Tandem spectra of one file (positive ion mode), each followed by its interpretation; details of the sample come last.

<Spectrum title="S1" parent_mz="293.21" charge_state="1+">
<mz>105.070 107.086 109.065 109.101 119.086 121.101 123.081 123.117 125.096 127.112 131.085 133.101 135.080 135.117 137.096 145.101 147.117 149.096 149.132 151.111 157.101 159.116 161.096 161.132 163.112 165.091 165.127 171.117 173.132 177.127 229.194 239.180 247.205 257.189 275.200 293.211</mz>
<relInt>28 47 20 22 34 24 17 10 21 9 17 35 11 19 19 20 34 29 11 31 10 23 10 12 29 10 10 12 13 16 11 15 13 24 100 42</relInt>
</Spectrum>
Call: C18H28O3, [M+H]+: 8-[3-oxo-2-[(E)-pent-2-enyl]cyclopenten-1-yl]octanoic acid or an isomer (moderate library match). CCC=CCC1=C(CCCCCCCC(=O)O)CCC1=O. Belongs to Fatty Acyls. Observed at 218 s.
Annotated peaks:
293.211: C18H29O3+ precursor
275.200: C18H27O2+
257.189: C18H25O+
247.205: C17H27O+
177.127: C12H17O+
173.132: C13H17+
163.112: C11H15O+
161.132: C12H17+
159.116: C12H15+
157.101: C12H13+
151.111: C10H15O+
149.096: C10H13O+
147.117: C11H15+
145.101: C11H13+
135.117: C10H15+
135.080: C9H11O+
133.101: C10H13+
131.085: C10H11+
123.117: C9H15+
123.081: C8H11O+
119.086: C9H11+
109.101: C8H13+
109.065: C7H9O+
107.086: C8H11+
105.070: C8H9+

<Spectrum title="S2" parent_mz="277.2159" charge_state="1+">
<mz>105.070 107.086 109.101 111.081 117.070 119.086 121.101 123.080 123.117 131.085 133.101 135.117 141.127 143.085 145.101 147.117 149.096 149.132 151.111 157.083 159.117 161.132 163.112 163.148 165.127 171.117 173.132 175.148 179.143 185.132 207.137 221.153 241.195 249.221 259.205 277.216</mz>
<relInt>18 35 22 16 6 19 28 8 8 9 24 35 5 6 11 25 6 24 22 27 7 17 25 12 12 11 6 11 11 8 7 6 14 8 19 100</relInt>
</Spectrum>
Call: Tentative: FA 18:4 (C18H28O2, [M+H]+). Double-bond position and branching are not determined. Observed at 224 s.
Annotated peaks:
277.216: C18H29O2+ precursor
259.205: C18H27O+
241.195: C18H25+
221.153: C14H21O2+
207.137: C13H19O2+
179.143: C12H19O+
175.148: C13H19+
173.132: C13H17+
163.148: C12H19+
163.112: C11H15O+
161.132: C12H17+
159.117: C12H15+
151.111: C10H15O+
149.132: C11H17+
147.117: C11H15+
145.101: C11H13+
135.117: C10H15+
133.101: C10H13+
123.117: C9H15+
119.086: C9H11+
111.081: C7H11O+
109.101: C8H13+
107.086: C8H11+
105.070: C8H9+

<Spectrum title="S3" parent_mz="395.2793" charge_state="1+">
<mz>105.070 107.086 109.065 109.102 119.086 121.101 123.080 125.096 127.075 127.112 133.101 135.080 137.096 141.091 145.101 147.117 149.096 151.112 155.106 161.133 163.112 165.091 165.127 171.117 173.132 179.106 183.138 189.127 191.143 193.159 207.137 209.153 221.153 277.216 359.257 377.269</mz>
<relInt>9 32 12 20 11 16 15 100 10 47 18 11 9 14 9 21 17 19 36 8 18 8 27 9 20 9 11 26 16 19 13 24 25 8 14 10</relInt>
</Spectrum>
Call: No confident match or formula. Observed at 247 s.

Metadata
Organisms in the study include: Homo sapiens, Felis catus
Instrument: qExactive
Sample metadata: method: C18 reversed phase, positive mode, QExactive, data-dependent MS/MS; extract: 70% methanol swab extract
Data set: Fermentation Festival Samples GNPS
Tags: Fermentation
Accession: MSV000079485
